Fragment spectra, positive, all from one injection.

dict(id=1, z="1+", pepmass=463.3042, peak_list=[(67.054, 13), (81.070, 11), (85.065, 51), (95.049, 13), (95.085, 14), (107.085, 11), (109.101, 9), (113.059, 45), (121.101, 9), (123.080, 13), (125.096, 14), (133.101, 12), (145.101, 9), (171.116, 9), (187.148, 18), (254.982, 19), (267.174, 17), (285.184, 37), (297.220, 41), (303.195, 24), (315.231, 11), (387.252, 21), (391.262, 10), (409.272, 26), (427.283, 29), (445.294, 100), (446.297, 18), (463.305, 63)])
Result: Assigned ions: 445.294 C27H41O5+, 113.059 C6H9O2+, 85.065 C5H9O+. Composition C27H43O6+; not identified further. Likely class: Steroids and steroid derivatives. Retention time: 270 s.

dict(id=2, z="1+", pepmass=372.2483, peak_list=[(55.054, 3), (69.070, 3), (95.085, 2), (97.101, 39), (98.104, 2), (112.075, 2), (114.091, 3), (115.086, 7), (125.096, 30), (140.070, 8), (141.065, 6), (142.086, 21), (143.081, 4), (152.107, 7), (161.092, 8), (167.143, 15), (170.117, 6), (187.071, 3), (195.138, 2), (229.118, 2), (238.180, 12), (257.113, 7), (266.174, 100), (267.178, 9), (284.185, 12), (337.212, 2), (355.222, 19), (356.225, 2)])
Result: Fragment formulas: 266.174 C15H24NO3+, 97.101 C7H13+. Ion C18H34N3O5+, likely [M+NH4]+ of C18H30N2O5; structure open. Retention time: 271 s.

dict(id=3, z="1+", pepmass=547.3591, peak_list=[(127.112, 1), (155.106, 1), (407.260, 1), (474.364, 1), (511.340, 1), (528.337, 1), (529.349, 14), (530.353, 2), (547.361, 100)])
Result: Assigned ions: 529.349 C30H50NaO6+, 155.106 C9H15O2+, 127.112 C8H15O+. Ion C30H52NaO7+, likely [M+Na]+ of C30H52O7; structure open. Retention time: 273 s.

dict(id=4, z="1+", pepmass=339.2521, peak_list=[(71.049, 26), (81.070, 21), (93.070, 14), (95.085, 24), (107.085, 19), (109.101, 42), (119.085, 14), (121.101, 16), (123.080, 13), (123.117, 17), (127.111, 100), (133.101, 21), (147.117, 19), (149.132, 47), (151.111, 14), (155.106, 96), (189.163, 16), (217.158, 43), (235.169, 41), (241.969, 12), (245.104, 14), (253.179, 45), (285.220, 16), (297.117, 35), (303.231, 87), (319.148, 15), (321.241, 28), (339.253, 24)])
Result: Peaks explained: 303.231 C20H31O2+, 155.106 C9H15O2+, 149.132 C11H17+, 127.111 C8H15O+. Composition C20H35O4+; not identified further. Retention time: 276 s.

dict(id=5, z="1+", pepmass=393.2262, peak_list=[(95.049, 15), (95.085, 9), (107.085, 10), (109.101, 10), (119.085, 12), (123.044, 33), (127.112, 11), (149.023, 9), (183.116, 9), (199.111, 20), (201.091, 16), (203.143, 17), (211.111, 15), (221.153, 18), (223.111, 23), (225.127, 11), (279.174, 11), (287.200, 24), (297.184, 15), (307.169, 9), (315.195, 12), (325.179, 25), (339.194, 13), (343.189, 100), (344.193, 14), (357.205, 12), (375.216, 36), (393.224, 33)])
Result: Main product ions: 375.216 C22H31O5+, 343.189 C21H27O4+, 325.179 C21H25O3+, 287.200 C19H27O2+, 199.111 C14H15O+, 123.044 C7H7O2+. Composition C22H33O6+; not identified further. Likely class: Prenol lipids. Retention time: 276 s.

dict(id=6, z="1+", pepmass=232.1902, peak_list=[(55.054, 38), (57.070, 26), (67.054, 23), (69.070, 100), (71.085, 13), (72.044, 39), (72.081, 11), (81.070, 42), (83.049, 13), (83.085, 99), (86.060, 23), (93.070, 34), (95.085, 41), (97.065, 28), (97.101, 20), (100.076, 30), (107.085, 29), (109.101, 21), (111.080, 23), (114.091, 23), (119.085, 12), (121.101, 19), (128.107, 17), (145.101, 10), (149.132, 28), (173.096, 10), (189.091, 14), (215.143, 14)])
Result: Fragments: 83.085 C6H11+, 81.070 C6H9+, 69.070 C5H9+. Composition C12H26NO3+; not identified further. Retention time: 276 s.

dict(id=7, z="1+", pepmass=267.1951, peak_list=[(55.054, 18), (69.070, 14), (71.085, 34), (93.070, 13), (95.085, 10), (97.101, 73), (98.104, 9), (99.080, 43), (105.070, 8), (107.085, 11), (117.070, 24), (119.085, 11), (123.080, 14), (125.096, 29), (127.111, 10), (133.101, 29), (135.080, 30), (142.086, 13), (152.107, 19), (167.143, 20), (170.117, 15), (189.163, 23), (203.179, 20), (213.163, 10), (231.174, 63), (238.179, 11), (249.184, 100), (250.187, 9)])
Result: Main product ions: 249.184 C16H25O2+, 231.174 C16H23O+, 99.080 C6H11O+, 97.101 C7H13+. Composition C16H27O3+; not identified further. Retention time: 278 s.

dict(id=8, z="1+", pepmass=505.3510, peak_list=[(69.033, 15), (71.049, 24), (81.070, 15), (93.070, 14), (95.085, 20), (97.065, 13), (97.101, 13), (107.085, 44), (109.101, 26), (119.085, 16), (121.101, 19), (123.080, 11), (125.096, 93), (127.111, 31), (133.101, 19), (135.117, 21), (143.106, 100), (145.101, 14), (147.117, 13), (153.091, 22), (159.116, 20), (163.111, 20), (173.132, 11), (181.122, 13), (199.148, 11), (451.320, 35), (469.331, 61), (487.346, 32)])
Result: Peaks explained: 143.106 C8H15O2+, 125.096 C8H13O+. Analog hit: Cycloastragenol | CC(C)(O)C1CCC(C)(C2C(O)CC3(C)C4CC(O)C5C(C)(C)C(O)CCC56CC46CCC23C)O1 | [M+H-H2O]+ | delta +31.9898 | +O2. That gives C30H49O6+. The link is tentative. Retention time: 279 s.

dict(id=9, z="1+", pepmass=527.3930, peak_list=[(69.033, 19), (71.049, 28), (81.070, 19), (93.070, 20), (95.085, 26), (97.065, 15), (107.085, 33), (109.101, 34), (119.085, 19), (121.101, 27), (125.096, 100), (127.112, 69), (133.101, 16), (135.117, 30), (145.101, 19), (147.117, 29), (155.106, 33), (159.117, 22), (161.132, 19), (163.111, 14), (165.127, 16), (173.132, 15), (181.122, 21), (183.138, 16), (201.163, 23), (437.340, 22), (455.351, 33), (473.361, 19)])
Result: Fragment formulas: 127.112 C8H15O+, 125.096 C8H13O+, 109.101 C8H13+. Ion C30H55O7+, likely [M+H]+ of C30H54O7; structure open. Likely class: Prenol lipids. Retention time: 280 s.

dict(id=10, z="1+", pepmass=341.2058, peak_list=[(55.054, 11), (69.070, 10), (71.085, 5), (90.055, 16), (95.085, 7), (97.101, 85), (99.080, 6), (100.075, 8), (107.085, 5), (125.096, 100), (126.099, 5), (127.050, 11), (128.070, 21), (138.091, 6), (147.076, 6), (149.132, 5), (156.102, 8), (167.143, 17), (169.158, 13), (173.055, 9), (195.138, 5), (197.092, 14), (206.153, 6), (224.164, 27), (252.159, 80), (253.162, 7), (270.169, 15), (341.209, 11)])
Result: Fragment formulas: 252.159 C14H22NO3+, 224.164 C13H22NO2+, 125.096 C8H13O+, 97.101 C7H13+. Tentative composition C17H29N2O5+. Retention time: 281 s.

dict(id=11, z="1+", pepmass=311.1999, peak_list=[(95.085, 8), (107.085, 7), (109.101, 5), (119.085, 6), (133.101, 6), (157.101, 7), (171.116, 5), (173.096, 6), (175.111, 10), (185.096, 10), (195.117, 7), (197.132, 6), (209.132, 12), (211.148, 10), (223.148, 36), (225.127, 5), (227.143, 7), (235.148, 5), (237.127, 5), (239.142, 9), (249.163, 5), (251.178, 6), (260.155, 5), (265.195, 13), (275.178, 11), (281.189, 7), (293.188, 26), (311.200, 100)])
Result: Peaks explained: 265.195 C20H25+, 223.148 C17H19+, 211.148 C16H19+, 209.132 C16H17+. Composition C21H27O2+; not identified further. Retention time: 287 s.
Possible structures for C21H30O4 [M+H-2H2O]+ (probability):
  6% CC12C=CCC=C1CCC1C2C(O)CC2(C)C1CCC2(O)C(=O)CO
  6% CC12CCC(O)CC1=CCC1C2C(=O)CC2(C)C(C(=O)CO)CCC12
  4% CC1=C(C=CC2=CCCC3(C)C2CCC3(O)C(=O)CO)CC(O)CC1
  84% something else

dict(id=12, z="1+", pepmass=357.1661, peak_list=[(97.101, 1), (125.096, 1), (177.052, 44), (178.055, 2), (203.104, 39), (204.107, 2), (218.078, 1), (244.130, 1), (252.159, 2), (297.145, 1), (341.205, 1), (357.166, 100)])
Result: Peaks explained: 203.104 C11H16NaO2+, 177.052 C8H10NaO3+. Ion C19H26NaO5+, likely [M+Na]+ of C19H26O5; structure open. Retention time: 288 s.

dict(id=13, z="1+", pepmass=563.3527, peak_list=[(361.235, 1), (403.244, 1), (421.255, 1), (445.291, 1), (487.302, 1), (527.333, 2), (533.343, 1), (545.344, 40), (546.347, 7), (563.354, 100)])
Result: Ion C30H52NaO8+, likely [M+Na]+ of C30H52O8; structure open. Retention time: 289 s.

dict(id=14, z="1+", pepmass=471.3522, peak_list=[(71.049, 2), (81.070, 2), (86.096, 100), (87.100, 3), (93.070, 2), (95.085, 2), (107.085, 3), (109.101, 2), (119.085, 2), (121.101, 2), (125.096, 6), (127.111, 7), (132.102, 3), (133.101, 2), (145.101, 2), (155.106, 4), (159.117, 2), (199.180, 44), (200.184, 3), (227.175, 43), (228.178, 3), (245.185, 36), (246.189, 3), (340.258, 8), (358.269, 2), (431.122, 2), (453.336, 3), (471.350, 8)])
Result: Peaks explained: 227.175 C12H23N2O2+, 199.180 C11H23N2O+, 86.096 C5H12N+. Ion C24H47N4O5+, likely [M+H]+ of C24H46N4O5; structure open. Retention time: 289 s.

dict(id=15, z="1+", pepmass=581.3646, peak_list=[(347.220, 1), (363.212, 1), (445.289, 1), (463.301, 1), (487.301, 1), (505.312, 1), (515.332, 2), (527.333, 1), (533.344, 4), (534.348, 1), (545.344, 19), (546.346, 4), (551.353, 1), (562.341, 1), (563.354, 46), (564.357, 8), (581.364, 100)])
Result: Ion C30H54NaO9+, likely [M+Na]+ of C30H54O9; structure open. Retention time: 291 s.

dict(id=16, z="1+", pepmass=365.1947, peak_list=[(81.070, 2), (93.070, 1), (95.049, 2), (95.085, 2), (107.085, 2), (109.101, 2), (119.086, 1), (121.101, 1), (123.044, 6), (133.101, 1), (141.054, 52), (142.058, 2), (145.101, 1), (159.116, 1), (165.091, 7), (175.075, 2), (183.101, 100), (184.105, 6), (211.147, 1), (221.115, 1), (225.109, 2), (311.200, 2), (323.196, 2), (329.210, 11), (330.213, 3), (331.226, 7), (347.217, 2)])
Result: Peaks explained: 183.101 C10H15O3+, 165.091 C10H13O2+, 141.054 C7H9O3+, 123.044 C7H7O2+. Composition C20H29O6+; not identified further. Retention time: 292 s.

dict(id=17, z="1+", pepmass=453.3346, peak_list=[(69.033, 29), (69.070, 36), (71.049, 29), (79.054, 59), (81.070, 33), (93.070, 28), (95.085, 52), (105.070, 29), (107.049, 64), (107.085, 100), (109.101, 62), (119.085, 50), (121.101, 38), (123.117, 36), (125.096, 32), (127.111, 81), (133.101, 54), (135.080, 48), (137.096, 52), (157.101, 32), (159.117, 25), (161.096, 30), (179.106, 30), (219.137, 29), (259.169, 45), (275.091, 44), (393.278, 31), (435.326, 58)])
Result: Main product ions: 127.111 C8H15O+, 109.101 C8H13+, 107.085 C8H11+, 107.049 C7H7O+. Composition C30H45O3+; not identified further. Retention time: 292 s.

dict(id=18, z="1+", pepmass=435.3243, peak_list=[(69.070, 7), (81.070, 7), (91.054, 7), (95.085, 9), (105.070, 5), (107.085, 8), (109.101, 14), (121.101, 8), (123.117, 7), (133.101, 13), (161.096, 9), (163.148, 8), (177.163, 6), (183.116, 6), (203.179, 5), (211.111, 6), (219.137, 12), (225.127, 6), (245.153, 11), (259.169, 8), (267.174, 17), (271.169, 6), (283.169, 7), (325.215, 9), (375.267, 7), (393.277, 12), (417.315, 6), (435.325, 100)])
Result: Main product ions: 267.174 C19H23O+, 133.101 C10H13+, 109.101 C8H13+. Composition C30H43O2+; not identified further. Retention time: 295 s.

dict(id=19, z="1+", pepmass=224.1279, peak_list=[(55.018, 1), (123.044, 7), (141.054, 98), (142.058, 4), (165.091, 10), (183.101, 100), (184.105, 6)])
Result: Composition C12H18NO3+; not identified further. This ion alone may not settle the call. Retention time: 297 s.

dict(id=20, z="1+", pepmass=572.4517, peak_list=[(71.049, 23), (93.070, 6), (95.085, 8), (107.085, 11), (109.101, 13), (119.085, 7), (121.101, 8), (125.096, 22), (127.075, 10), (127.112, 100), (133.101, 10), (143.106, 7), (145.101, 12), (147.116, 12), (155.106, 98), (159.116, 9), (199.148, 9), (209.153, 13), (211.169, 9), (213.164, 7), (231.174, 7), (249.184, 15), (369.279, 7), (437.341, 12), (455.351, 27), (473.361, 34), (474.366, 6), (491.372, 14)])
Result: Fragment formulas: 473.361 C30H49O4+, 155.106 C9H15O2+, 127.112 C8H15O+. Ion C32H62NO7+, likely [M+NH4]+ of C32H58O7; structure open. Likely class: Prenol lipids. Retention time: 299 s.

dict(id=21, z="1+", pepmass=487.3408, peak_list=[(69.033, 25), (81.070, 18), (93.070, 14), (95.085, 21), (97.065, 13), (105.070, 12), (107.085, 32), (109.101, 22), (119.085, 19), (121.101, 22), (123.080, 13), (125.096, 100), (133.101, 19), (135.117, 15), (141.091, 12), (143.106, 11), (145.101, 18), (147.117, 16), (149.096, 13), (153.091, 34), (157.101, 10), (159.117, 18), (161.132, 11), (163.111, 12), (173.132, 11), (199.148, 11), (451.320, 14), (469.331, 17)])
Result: Fragment formulas: 153.091 C9H13O2+, 125.096 C8H13O+. Composition C30H47O5+; not identified further. Likely class: Prenol lipids. Retention time: 299 s.

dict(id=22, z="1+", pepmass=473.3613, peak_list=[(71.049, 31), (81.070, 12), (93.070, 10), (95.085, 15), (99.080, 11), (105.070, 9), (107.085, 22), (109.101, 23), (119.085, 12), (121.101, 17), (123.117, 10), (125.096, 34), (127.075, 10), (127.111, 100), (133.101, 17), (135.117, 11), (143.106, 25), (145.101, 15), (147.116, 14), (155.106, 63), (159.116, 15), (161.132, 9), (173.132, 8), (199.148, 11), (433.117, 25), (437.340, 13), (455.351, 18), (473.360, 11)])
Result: Composition C30H49O4+; not identified further. Retention time: 299 s.

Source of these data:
Sample origin: Alternaria
MS platform: Q Exactive
Extract: ethyl acetate
Method: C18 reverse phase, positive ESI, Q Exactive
Material: fungal culture extract
Time: 3 weeks
Title: Chemical and Genetic Fungal Diversity
MassIVE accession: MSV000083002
